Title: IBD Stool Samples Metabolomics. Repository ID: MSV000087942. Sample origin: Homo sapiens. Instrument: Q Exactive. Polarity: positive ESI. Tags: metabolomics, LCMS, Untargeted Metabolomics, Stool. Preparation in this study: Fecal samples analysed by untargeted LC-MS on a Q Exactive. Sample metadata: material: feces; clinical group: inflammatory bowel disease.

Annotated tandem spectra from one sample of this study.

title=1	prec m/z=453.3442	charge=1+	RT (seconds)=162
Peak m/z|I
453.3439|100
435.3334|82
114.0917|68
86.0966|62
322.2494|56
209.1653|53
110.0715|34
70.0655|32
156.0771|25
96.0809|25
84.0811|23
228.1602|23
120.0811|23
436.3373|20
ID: Tentative composition C24H45N4O4+. (p = 0.60).
Peaks: 453.3439: precursor; 435.3334: C24H43N4O3+; 322.2494: C18H32N3O2+; 228.1602: C12H22NO3+; 209.1653: C12H21N2O+; 156.0771: C6H10N3O2+; 120.0811: C8H10N+; 114.0917: C6H12NO+; 110.0715: C5H8N3+; 96.0809: C6H10N+; 86.0966: C5H12N+; 84.0811: C5H10N+; 70.0655: C4H8N+

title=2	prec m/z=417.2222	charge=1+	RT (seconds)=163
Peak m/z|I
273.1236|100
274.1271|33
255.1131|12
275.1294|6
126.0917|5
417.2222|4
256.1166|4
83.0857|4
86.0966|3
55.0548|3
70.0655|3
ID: No confident match or formula.

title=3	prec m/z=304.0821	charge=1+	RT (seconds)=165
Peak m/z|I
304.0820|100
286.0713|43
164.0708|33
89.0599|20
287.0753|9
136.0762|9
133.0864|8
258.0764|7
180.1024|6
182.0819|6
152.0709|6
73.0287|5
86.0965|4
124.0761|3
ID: Ion C15H14NO6+, likely [M+H]+ of C15H13NO6; structure open. (p = 0.92).
Peaks: 304.0820: precursor; 286.0713: C15H12NO5+; 258.0764: C14H12NO4+; 164.0708: C9H10NO2+; 152.0709: C8H10NO2+; 136.0762: C8H10NO+; 124.0761: C7H10NO+; 73.0287: C3H5O2+

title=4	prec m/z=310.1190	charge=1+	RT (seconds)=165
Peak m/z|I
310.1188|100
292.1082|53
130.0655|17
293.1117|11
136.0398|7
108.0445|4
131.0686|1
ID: Ion C17H16N3O3+, likely [M+H]+ of C17H15N3O3; structure open. (p = 0.78).
Peaks: 310.1188: precursor; 292.1082: C17H14N3O2+; 136.0398: C7H6NO2+; 130.0655: C9H8N+; 108.0445: C6H6NO+

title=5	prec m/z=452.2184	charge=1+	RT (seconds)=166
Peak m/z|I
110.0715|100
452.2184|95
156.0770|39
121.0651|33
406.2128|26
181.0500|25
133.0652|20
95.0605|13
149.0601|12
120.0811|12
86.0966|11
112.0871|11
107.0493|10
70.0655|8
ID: Formula only (level 4): C25H29N3O5, [M+H]+.
Peaks: 452.2184: precursor; 406.2128: C24H28N3O3+; 181.0500: C9H9O4+; 156.0770: C6H10N3O2+; 149.0601: C9H9O2+; 133.0652: C9H9O+; 121.0651: C8H9O+; 120.0811: C8H10N+; 112.0871: C5H10N3+; 110.0715: C5H8N3+; 107.0493: C7H7O+; 95.0605: C5H7N2+; 86.0966: C5H12N+; 70.0655: C4H8N+

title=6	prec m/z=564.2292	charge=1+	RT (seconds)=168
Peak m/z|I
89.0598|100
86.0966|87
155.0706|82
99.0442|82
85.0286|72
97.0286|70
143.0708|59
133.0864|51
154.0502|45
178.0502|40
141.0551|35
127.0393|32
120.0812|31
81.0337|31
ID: Tentative composition C24H38NO14+. (p = 0.71).
Peaks: 178.0502: C9H8NO3+; 155.0706: C8H11O3+; 154.0502: C7H8NO3+; 143.0708: C7H11O3+; 141.0551: C7H9O3+; 133.0864: C6H13O3+; 127.0393: C6H7O3+; 120.0812: C8H10N+; 99.0442: C5H7O2+; 97.0286: C5H5O2+; 89.0598: C4H9O2+; 86.0966: C5H12N+; 85.0286: C4H5O2+; 81.0337: C5H5O+

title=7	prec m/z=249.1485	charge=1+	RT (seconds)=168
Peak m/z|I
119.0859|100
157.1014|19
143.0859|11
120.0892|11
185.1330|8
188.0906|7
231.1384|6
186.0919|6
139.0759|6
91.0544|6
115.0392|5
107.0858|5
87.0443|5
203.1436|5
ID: Composition C15H21O3+; not identified further. (p = 1.00).
Peaks: 231.1384: C15H19O2+; 203.1436: C14H19O+; 185.1330: C14H17+; 157.1014: C12H13+; 143.0859: C11H11+; 139.0759: C8H11O2+; 119.0859: C9H11+; 115.0392: C5H7O3+; 107.0858: C8H11+; 91.0544: C7H7+; 87.0443: C4H7O2+

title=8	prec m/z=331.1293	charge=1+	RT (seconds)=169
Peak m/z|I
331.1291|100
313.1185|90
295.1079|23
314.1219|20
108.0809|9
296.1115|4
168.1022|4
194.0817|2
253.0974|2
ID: Composition C17H19N2O5+; not identified further. (p = 0.99).
Peaks: 331.1291: precursor; 313.1185: C17H17N2O4+; 295.1079: C17H15N2O3+; 168.1022: C9H14NO2+; 108.0809: C7H10N+

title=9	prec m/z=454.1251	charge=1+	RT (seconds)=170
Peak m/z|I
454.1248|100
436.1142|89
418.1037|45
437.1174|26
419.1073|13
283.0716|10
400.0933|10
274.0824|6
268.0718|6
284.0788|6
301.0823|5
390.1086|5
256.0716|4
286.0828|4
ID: Precursor ion composition C22H20N3O8+; no structure assigned.
Peaks: 454.1248: precursor; 436.1142: C22H18N3O7+; 418.1037: C22H16N3O6+; 400.0933: C22H14N3O5+; 390.1086: C21H16N3O5+; 301.0823: C15H13N2O5+; 286.0828: C14H12N3O4+; 283.0716: C15H11N2O4+; 274.0824: C13H12N3O4+; 268.0718: C14H10N3O3+; 256.0716: C13H10N3O3+

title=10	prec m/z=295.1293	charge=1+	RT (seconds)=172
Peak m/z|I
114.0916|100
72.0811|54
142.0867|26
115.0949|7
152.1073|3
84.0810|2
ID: Ion C14H19N2O5+, likely [M+H]+ of C14H18N2O5; structure open. (p = 0.96).
Chance of each structure for C14H18N2O5 [M+H]+: 10% CC(=O)NC(C(=O)Nc1ccc(O)c(C(=O)O)c1)C(C)C; 90% something else
Peaks: 142.0867: C7H12NO2+; 114.0916: C6H12NO+; 72.0811: C4H10N+

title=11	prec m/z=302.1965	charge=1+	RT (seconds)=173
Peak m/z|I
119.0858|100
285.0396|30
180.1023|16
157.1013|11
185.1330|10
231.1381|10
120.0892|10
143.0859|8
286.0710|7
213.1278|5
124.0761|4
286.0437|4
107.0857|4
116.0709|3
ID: Ion C15H28NO5+, likely [M+NH4]+ of C15H24O5; structure open. (p = 0.94).
Peaks: 231.1381: C15H19O2+; 213.1278: C15H17O+; 185.1330: C14H17+; 157.1013: C12H13+; 143.0859: C11H11+; 119.0858: C9H11+

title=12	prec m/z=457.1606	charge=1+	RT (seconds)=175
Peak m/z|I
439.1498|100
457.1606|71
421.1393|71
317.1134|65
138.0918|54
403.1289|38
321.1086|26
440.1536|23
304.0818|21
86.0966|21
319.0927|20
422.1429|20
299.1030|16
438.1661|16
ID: Formula only (level 4): C23H24N2O8, [M+H]+.
Peaks: 457.1606: precursor; 439.1498: C23H23N2O7+; 421.1393: C23H21N2O6+; 403.1289: C23H19N2O5+; 321.1086: C15H17N2O6+; 319.0927: C15H15N2O6+; 317.1134: C16H17N2O5+; 304.0818: C15H14NO6+; 299.1030: C16H15N2O4+; 138.0918: C8H12NO+; 86.0966: C5H12N+

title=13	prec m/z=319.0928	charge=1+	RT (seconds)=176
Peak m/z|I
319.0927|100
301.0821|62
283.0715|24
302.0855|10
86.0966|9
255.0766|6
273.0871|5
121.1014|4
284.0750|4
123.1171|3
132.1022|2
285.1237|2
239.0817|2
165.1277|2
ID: Composition C15H15N2O6+; not identified further. (p = 0.99).
Peaks: 319.0927: precursor; 301.0821: C15H13N2O5+; 283.0715: C15H11N2O4+; 273.0871: C14H13N2O4+; 255.0766: C14H11N2O3+

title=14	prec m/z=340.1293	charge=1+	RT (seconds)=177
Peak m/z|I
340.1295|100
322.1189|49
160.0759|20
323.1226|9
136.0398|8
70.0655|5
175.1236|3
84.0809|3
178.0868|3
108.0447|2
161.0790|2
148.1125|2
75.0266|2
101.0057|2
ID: Composition C18H18N3O4+; not identified further. (p = 1.00).
Peaks: 340.1295: precursor; 322.1189: C18H16N3O3+; 178.0868: C10H12NO2+; 160.0759: C10H10NO+; 148.1125: C10H14N+; 136.0398: C7H6NO2+; 108.0447: C6H6NO+; 84.0809: C5H10N+; 70.0655: C4H8N+

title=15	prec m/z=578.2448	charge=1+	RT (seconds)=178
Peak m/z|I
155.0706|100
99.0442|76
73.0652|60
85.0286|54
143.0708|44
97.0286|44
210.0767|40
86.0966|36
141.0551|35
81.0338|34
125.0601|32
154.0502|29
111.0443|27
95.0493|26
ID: Tentative composition C25H40NO14+. (p = 0.81).
Peaks: 210.0767: C10H12NO4+; 155.0706: C8H11O3+; 154.0502: C7H8NO3+; 143.0708: C7H11O3+; 141.0551: C7H9O3+; 125.0601: C7H9O2+; 111.0443: C6H7O2+; 99.0442: C5H7O2+; 97.0286: C5H5O2+; 95.0493: C6H7O+; 86.0966: C5H12N+; 85.0286: C4H5O2+; 81.0338: C5H5O+; 73.0652: C4H9O+

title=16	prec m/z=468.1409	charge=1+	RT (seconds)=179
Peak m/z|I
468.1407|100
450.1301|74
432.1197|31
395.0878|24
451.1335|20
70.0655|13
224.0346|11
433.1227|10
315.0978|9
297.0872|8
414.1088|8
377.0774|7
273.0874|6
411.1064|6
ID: Level 4: C23H21N3O8 | [M+H]+.
Peaks: 468.1407: precursor; 450.1301: C23H20N3O7+; 432.1197: C23H18N3O6+; 414.1088: C23H16N3O5+; 395.0878: C20H15N2O7+; 377.0774: C20H13N2O6+; 315.0978: C16H15N2O5+; 297.0872: C16H13N2O4+; 273.0874: C14H13N2O4+; 70.0655: C4H8N+

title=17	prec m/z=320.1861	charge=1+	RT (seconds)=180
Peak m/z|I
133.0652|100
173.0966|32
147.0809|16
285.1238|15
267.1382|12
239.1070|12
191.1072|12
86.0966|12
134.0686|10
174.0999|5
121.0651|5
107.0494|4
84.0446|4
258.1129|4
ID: Ion C18H26NO4+, likely [M+NH4]+ of C18H22O4; structure open. (p = 0.99).
Chance of each structure for C18H22O4 [M+NH4]+: 30% Enterodiol, OCC(Cc1cccc(O)c1)C(CO)Cc1cccc(O)c1; 4% 1,6-bis(4-hydroxyphenyl)hexane-1,6-diol, Oc1ccc(C(O)CCCCC(O)c2ccc(O)cc2)cc1; 66% something else
Peaks: 267.1382: C18H19O2+; 258.1129: C15H16NO3+; 239.1070: C16H15O2+; 191.1072: C12H15O2+; 173.0966: C12H13O+; 147.0809: C10H11O+; 133.0652: C9H9O+; 121.0651: C8H9O+; 107.0494: C7H7O+

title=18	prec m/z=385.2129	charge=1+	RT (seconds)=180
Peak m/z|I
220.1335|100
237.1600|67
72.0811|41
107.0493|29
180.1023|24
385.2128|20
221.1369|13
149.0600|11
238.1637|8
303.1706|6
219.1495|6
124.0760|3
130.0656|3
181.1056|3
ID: Composition C22H29N2O4+; not identified further. (p = 0.98).
Peaks: 385.2128: precursor; 303.1706: C17H23N2O3+; 237.1600: C13H21N2O2+; 220.1335: C13H18NO2+; 219.1495: C13H19N2O+; 180.1023: C10H14NO2+; 149.0600: C9H9O2+; 107.0493: C7H7O+; 72.0811: C4H10N+

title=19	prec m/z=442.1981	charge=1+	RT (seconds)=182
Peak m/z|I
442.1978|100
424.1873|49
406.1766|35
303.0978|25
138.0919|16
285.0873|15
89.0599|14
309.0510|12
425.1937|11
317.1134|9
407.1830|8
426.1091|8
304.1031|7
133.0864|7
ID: Ion C23H28N3O6+, likely [M+H]+ of C23H27N3O6; structure open. (p = 0.82).
Peaks: 442.1978: precursor; 424.1873: C23H26N3O5+; 406.1766: C23H24N3O4+; 317.1134: C16H17N2O5+; 303.0978: C15H15N2O5+; 285.0873: C15H13N2O4+; 138.0919: C8H12NO+

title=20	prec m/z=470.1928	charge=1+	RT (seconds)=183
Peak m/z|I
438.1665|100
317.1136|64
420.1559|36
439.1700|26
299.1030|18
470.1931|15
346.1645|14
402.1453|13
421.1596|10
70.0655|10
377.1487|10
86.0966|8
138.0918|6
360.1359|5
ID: Ion C24H28N3O7+, likely [M+H]+ of C24H27N3O7; structure open. (p = 0.92).
Peaks: 470.1931: precursor; 438.1665: C23H24N3O6+; 420.1559: C23H22N3O5+; 402.1453: C23H20N3O4+; 360.1359: C21H18N3O3+; 317.1136: C16H17N2O5+; 299.1030: C16H15N2O4+; 138.0918: C8H12NO+; 86.0966: C5H12N+; 70.0655: C4H8N+
